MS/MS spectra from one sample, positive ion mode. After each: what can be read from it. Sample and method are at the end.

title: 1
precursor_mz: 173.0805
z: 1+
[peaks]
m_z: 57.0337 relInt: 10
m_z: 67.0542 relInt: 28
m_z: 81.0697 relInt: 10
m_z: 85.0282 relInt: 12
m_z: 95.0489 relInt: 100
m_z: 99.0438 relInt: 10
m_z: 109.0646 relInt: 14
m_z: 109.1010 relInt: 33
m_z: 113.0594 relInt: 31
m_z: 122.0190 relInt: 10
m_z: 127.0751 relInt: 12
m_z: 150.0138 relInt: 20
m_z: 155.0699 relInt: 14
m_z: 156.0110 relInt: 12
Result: Fragment formulas: 113.0594 C6H9O2+, 95.0489 C6H7O+, 67.0542 C5H7+. Composition C8H13O4+; not identified further. RT = 0.9 min

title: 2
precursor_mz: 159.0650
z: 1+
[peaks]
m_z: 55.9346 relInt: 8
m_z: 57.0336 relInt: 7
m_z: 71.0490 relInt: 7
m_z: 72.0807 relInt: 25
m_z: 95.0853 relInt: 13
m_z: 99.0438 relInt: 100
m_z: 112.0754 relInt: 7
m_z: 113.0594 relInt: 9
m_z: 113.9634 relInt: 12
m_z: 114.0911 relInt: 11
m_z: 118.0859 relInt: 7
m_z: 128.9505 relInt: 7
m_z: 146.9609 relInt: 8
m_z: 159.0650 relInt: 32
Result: Fragments: 113.0594 C6H9O2+, 99.0438 C5H7O2+, 71.0490 C4H7O+. C7H11O4+; most likely C7H10O4 as [M+H]+. No structure assigned. RT = 0.9 min.
Possible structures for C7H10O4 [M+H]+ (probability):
- 4,6-dioxoheptanoic acid, CC(=O)CC(=O)CCC(=O)O, p=0.07
- 3,6-dioxoheptanoic acid, CC(=O)CCC(=O)CC(=O)O, p=0.07
- 3-methylidenehexanedioic acid, C=C(CCC(=O)O)CC(=O)O, p=0.04
- [(E)-3-acetyloxyprop-2-enyl] acetate, CC(=O)OC=CCOC(C)=O, p=0.03
- other, p=0.79

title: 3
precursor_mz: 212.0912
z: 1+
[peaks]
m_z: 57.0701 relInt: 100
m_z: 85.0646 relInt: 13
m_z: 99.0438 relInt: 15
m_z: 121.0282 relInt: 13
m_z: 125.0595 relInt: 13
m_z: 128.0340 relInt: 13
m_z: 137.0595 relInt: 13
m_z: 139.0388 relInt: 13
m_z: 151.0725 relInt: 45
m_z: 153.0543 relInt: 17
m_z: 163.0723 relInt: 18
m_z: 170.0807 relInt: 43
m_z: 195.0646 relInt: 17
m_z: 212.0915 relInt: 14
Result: Composition C10H14NO4+; not identified further. RT = 0.9 min

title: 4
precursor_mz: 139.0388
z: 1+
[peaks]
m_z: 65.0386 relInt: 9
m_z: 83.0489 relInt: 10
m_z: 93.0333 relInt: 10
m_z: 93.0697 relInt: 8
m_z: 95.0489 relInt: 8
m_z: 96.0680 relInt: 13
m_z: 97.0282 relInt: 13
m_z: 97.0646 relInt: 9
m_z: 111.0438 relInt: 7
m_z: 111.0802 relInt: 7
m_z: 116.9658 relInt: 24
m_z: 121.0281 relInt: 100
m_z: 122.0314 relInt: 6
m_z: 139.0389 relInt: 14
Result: Peaks explained: 121.0281 C7H5O2+, 97.0282 C5H5O2+, 83.0489 C5H7O+. Composition C7H7O3+; not identified further. RT = 1.0 min

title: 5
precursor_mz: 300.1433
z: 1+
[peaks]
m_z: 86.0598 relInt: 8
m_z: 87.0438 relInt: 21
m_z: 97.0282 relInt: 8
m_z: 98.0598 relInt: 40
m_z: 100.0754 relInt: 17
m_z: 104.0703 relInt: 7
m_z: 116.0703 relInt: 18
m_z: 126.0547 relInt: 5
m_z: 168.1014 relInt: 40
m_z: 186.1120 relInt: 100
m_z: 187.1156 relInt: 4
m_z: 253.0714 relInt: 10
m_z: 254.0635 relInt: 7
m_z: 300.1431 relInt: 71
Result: Main product ions: 186.1120 C9H16NO3+, 168.1014 C9H14NO2+, 98.0598 C5H8NO+. Composition C14H22NO6+; not identified further. RT = 1.0 min

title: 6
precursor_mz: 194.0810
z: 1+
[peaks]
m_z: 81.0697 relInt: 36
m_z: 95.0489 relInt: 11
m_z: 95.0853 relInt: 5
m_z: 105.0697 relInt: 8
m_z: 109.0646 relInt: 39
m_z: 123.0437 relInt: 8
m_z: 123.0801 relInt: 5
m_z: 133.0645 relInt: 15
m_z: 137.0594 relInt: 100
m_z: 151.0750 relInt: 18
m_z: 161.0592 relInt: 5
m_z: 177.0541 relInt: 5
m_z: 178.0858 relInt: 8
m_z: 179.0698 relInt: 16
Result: Assigned ions: 151.0750 C9H11O2+, 137.0594 C8H9O2+, 133.0645 C9H9O+, 109.0646 C7H9O+, 95.0489 C6H7O+, 81.0697 C6H9+. Composition C10H12NO3+; not identified further. RT = 1.0 min

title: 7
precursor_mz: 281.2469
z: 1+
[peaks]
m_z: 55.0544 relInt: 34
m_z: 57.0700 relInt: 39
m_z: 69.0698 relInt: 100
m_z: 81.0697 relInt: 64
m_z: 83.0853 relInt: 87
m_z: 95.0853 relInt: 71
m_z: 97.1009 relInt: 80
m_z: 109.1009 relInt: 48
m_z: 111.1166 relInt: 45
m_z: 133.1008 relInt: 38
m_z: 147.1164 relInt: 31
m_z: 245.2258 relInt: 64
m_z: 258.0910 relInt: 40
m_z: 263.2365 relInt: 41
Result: Composition C18H33O2+; not identified further. Class: Fatty Acyls. RT = 1.0 min

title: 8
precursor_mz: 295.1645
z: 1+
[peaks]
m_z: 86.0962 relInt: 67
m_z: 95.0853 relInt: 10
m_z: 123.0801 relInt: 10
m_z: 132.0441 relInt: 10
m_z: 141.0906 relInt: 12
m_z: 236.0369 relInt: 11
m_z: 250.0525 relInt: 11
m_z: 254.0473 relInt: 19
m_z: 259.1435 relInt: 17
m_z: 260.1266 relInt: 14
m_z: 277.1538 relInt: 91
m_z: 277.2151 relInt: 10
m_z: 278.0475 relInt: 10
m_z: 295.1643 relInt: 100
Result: Peaks explained: 277.1538 C15H21N2O3+, 259.1435 C15H19N2O2+, 86.0962 C5H12N+. C15H23N2O4+; most likely C15H22N2O4 as [M+H]+. No structure assigned. RT = 1.0 min

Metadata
Organism or sample type: Alternaria
Instrument: Q Exactive
Preparation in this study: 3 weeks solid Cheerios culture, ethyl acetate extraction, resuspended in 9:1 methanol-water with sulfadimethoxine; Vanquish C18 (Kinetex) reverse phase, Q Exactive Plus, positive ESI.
Run details: extract: ethyl acetate; time: 3 weeks; material: fungal culture extract; method: C18 reverse phase, positive ESI, Q Exactive
Project: Chemical and Genetic Fungal Diversity
Tags: LCMS, ALTERNARIA
MassIVE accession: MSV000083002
